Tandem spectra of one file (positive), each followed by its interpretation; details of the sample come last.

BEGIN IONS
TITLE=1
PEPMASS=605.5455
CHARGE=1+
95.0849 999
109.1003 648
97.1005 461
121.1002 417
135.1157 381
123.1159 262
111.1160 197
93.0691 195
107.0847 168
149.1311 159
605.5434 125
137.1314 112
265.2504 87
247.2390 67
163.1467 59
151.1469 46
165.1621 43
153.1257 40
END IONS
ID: The ion is C39H73O4+. Class: Glycerolipids. (p = 1.00). Retention 724 s.
Fragment ions: m/z 93.0691 C7H9+; m/z 95.0849 C7H11+; m/z 97.1005 C7H13+; m/z 107.0847 C8H11+; m/z 109.1003 C8H13+; m/z 111.1160 C8H15+; m/z 121.1002 C9H13+; m/z 123.1159 C9H15+; m/z 135.1157 C10H15+; m/z 137.1314 C10H17+; m/z 149.1311 C11H17+; m/z 151.1469 C11H19+; m/z 153.1257 C10H17O+; m/z 163.1467 C12H19+; m/z 165.1621 C12H21+; m/z 247.2390 C18H31+; m/z 265.2504 C18H33O+; m/z 605.5434 precursor

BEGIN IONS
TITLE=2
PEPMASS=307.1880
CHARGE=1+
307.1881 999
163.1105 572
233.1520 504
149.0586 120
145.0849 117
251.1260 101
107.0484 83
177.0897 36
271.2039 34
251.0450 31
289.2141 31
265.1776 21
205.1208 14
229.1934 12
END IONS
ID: The ion is C18H27O4+. (p = 0.94). Retention 726 s.
Fragment ions: m/z 107.0484 C7H7O+; m/z 145.0849 C7H13O3+; m/z 149.0586 C9H9O2+; m/z 163.1105 C11H15O+; m/z 177.0897 C11H13O2+; m/z 233.1520 C15H21O2+; m/z 251.1260 C14H19O4+; m/z 307.1881 precursor

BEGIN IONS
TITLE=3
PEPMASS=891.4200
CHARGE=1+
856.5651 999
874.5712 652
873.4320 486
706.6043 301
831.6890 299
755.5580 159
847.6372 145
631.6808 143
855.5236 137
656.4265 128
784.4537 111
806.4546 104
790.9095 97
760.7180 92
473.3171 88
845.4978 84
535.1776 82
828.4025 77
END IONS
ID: Unassigned. Retention 753 s.

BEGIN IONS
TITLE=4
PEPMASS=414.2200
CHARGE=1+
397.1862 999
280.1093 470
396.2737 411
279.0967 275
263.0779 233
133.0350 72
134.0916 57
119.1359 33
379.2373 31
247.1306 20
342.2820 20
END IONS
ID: Unassigned. Retention 756 s.

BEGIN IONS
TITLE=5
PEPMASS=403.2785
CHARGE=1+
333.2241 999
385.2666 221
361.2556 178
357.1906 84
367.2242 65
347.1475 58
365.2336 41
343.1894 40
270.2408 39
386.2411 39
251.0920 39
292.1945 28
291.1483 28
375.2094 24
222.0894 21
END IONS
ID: Not annotated. Retention 784 s.

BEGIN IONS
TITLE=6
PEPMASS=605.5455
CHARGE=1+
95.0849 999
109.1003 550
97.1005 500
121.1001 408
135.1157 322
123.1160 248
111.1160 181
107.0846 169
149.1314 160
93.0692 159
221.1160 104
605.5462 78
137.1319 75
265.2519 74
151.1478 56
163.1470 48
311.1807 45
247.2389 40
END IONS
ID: The ion is C39H73O4+. Class: Glycerolipids. (p = 1.00). Retention 787 s.
Fragment ions: m/z 93.0692 C7H9+; m/z 95.0849 C7H11+; m/z 97.1005 C7H13+; m/z 107.0846 C8H11+; m/z 109.1003 C8H13+; m/z 111.1160 C8H15+; m/z 121.1001 C9H13+; m/z 123.1160 C9H15+; m/z 135.1157 C10H15+; m/z 137.1319 C10H17+; m/z 149.1314 C11H17+; m/z 151.1478 C11H19+; m/z 163.1470 C12H19+; m/z 221.1160 C13H17O3+; m/z 605.5462 precursor

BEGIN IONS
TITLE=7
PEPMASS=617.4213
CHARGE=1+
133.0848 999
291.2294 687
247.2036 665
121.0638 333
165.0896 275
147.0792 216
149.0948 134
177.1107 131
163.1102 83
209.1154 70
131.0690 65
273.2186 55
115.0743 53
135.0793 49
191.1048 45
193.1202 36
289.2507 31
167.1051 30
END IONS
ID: Neutral formula C33H60O10 ([M+H]+); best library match Nonoxynol-9, SMILES CCCCCCCCCc1ccc(OCCOCCOCCOCCOCCOCCOCCOCCOCCO)cc1. Class: Benzenoids / Phenol ethers. Retention 874 s.
Fragment ions: m/z 121.0638 C8H9O+; m/z 133.0848 C6H13O3+; m/z 147.0792 C10H11O+; m/z 149.0948 C10H13O+; m/z 165.0896 C10H13O2+; m/z 177.1107 C8H17O4+; m/z 247.2036 C17H27O+; m/z 273.2186 C19H29O+; m/z 291.2294 C19H31O2+

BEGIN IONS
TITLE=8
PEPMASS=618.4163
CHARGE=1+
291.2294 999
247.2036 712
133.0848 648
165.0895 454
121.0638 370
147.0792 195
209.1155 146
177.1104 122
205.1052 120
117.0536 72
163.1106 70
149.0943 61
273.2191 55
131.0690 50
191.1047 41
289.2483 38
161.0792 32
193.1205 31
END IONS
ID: Ion C32H60NO10+, likely [M+NH4]+ of C32H56O10; structure open. Class: Benzene and substituted derivatives. (p = 0.92). Retention 948 s.
Fragment ions: m/z 117.0536 C5H9O3+; m/z 121.0638 C8H9O+; m/z 131.0690 C6H11O3+; m/z 133.0848 C6H13O3+; m/z 147.0792 C10H11O+; m/z 149.0943 C10H13O+; m/z 163.1106 C11H15O+; m/z 165.0895 C10H13O2+; m/z 177.1104 C8H17O4+; m/z 191.1047 C12H15O2+; m/z 205.1052 C9H17O5+; m/z 209.1155 C12H17O3+; m/z 247.2036 C17H27O+; m/z 273.2191 C19H29O+; m/z 291.2294 C19H31O2+
Candidates for C32H56O10 [M+NH4]+, with the chance of each: 0.48 CCCCCCCCCc1ccc(OCCOCCOCCOCCOCCOCCOCCOCCC(=O)O)cc1; 0.06 CCCCCCCCCc1ccc(OCCOCCOCCOCCOCCOCCOCCOCC(=O)OC)cc1; 0.46 something else

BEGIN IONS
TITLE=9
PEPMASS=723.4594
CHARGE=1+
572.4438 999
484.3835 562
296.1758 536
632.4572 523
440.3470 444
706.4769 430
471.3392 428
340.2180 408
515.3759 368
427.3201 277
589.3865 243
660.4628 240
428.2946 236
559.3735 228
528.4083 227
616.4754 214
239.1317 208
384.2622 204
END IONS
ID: No confident match or formula. Retention 990 s.

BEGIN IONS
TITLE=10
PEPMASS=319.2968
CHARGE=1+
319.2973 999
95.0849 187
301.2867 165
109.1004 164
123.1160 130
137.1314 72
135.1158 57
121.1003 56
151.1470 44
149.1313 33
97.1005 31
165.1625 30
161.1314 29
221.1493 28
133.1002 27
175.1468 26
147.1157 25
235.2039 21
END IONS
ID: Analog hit: FA 18:2 | [M+H-H2O]+ | delta +56.0626 | +C4H8. That gives C22H39O+. Suggests C4H8 more (longer chain). The scaffold is a hypothesis. Retention 1102 s.
Fragment ions: m/z 95.0849 C7H11+; m/z 97.1005 C7H13+; m/z 109.1004 C8H13+; m/z 121.1003 C9H13+; m/z 123.1160 C9H15+; m/z 133.1002 C10H13+; m/z 135.1158 C10H15+; m/z 137.1314 C10H17+; m/z 147.1157 C11H15+; m/z 149.1313 C11H17+; m/z 151.1470 C11H19+; m/z 161.1314 C12H17+; m/z 165.1625 C12H21+; m/z 175.1468 C13H19+; m/z 235.2039 C16H27O+; m/z 301.2867 C22H37+; m/z 319.2973 precursor

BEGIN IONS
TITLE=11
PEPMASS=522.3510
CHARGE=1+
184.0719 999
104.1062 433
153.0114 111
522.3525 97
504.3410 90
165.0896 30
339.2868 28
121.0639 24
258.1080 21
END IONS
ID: LPC 18:1, C26H52NO7P, [M+H]+; lysophosphatidylcholine by its class-specific fragments. Double-bond position and branching are not determined. Retention 1106 s.
Fragment ions: m/z 104.1062 C5H14NO+; m/z 184.0719 C5H15NO4P+; m/z 504.3410 C26H51NO6P+; m/z 522.3525 precursor

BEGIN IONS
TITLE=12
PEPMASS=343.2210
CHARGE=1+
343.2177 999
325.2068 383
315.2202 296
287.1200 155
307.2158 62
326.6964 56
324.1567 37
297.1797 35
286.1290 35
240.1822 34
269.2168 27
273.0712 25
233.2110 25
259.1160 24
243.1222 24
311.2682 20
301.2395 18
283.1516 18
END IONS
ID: Unassigned. Retention 1116 s.

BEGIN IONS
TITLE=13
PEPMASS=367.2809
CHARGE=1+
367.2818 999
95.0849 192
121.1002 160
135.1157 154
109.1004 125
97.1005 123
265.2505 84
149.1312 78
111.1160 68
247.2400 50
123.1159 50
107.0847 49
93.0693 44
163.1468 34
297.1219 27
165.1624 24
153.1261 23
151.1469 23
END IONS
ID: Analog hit: MG 18:1 | [M+H-H2O]+ | delta +27.9949 | +CO. Ion formula C22H39O4+. The formula is firmer than the structure. Retention 1124 s.
Fragment ions: m/z 93.0693 C7H9+; m/z 95.0849 C7H11+; m/z 97.1005 C7H13+; m/z 107.0847 C8H11+; m/z 109.1004 C8H13+; m/z 111.1160 C8H15+; m/z 121.1002 C9H13+; m/z 123.1159 C9H15+; m/z 135.1157 C10H15+; m/z 149.1312 C11H17+; m/z 151.1469 C11H19+; m/z 153.1261 C10H17O+; m/z 163.1468 C12H19+; m/z 165.1624 C12H21+; m/z 247.2400 C18H31+; m/z 265.2505 C18H33O+; m/z 367.2818 precursor

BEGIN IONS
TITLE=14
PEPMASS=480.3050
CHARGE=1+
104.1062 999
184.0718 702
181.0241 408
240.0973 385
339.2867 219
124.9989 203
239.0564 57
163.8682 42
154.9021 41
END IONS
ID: The ion is C23H47NO7P+. Class: Glycerophospholipids. (p = 1.00). Retention 1153 s.
Fragment ions: m/z 104.1062 C5H14NO+; m/z 124.9989 C2H6O4P+; m/z 181.0241 C5H10O5P+; m/z 184.0718 C5H15NO4P+; m/z 240.0973 C8H19NO5P+; m/z 339.2867 C21H39O3+

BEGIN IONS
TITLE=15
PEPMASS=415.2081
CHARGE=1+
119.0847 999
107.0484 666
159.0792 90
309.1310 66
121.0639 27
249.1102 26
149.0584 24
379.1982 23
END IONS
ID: The ion is C24H31O6+. (p = 0.99). Retention 1169 s.
Fragment ions: m/z 107.0484 C7H7O+; m/z 119.0847 C9H11+; m/z 159.0792 C11H11O+; m/z 309.1310 C16H21O6+

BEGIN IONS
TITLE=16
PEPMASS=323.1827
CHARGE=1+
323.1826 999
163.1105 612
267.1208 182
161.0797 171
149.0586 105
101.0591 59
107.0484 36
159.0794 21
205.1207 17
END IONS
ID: Ion formula probably C18H27O5+. (p = 0.60). Retention 1170 s.
Fragment ions: m/z 101.0591 C5H9O2+; m/z 107.0484 C7H7O+; m/z 149.0586 C9H9O2+; m/z 161.0797 C7H13O4+; m/z 163.1105 C11H15O+; m/z 267.1208 C14H19O5+; m/z 323.1826 precursor
Candidates for C18H26O5 [M+H]+, with the chance of each: 0.14 CC(C)(C)c1cc(CCC(=O)OCC2(CO)COC2)ccc1O (in silico); 0.86 something else

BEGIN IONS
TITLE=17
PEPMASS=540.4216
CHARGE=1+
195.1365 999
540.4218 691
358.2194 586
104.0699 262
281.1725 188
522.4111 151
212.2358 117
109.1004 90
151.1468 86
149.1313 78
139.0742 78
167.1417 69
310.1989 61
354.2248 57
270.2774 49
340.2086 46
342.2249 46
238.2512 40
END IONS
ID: Ion formula probably C31H58NO6+. (p = 0.67). Retention 1170 s.
Fragment ions: m/z 104.0699 C4H10NO2+; m/z 109.1004 C8H13+; m/z 139.0742 C8H11O2+; m/z 149.1313 C11H17+; m/z 151.1468 C11H19+; m/z 167.1417 C11H19O+; m/z 195.1365 C12H19O2+; m/z 212.2358 C14H30N+; m/z 238.2512 C16H32N+; m/z 270.2774 C17H36NO+; m/z 281.1725 C16H25O4+; m/z 310.1989 C17H28NO4+; m/z 340.2086 C18H30NO5+; m/z 342.2249 C18H32NO5+; m/z 354.2248 C19H32NO5+; m/z 358.2194 C18H32NO6+; m/z 522.4111 C31H56NO5+; m/z 540.4218 precursor

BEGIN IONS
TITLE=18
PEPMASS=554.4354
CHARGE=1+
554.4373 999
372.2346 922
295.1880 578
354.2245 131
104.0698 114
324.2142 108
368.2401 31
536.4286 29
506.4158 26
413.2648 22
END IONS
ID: Ion C32H60NO6+; neutral C32H59NO6, RDBE 4; structure open. Retention 1196 s.
Fragment ions: m/z 104.0698 C4H10NO2+; m/z 295.1880 C17H27O4+; m/z 324.2142 C18H30NO4+; m/z 354.2245 C19H32NO5+; m/z 372.2346 C19H34NO6+; m/z 554.4373 precursor

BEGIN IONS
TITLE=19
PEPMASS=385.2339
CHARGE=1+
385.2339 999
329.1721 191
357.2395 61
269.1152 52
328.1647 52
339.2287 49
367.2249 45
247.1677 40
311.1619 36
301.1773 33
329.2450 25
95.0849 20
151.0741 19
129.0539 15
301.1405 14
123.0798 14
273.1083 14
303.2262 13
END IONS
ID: The ion is C24H33O4+. (p = 0.98). Retention 1214 s.
Fragment ions: m/z 95.0849 C7H11+; m/z 123.0798 C8H11O+; m/z 129.0539 C6H9O3+; m/z 151.0741 C9H11O2+; m/z 247.1677 C16H23O2+; m/z 269.1152 C17H17O3+; m/z 301.1405 C18H21O4+; m/z 301.1773 C19H25O3+; m/z 311.1619 C20H23O3+; m/z 328.1647 C20H24O4+•; m/z 329.1721 C20H25O4+; m/z 329.2450 C22H33O2+; m/z 339.2287 C23H31O2+; m/z 357.2395 C23H33O3+; m/z 367.2249 C24H31O3+; m/z 385.2339 precursor

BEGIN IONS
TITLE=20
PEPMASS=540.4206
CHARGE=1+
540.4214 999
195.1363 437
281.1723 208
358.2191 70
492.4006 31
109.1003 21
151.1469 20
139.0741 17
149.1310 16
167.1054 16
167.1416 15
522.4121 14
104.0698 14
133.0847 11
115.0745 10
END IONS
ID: Ion formula probably C31H58NO6+. (p = 0.67). Retention 1233 s.
Fragment ions: m/z 109.1003 C8H13+; m/z 151.1469 C11H19+; m/z 195.1363 C12H19O2+; m/z 281.1723 C16H25O4+; m/z 358.2191 C18H32NO6+; m/z 492.4006 C30H54NO4+; m/z 540.4214 precursor

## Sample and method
Source: Homo sapiens
MS platform: LTQ Orbitrap Velos
Preparation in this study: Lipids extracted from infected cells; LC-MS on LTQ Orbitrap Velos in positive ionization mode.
Dose: MOI 5
Strain: 2B4
Method: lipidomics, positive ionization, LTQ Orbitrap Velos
Time: 24 h post-infection
Treatment: icSARS-CoV infection
Material: cells
Dataset: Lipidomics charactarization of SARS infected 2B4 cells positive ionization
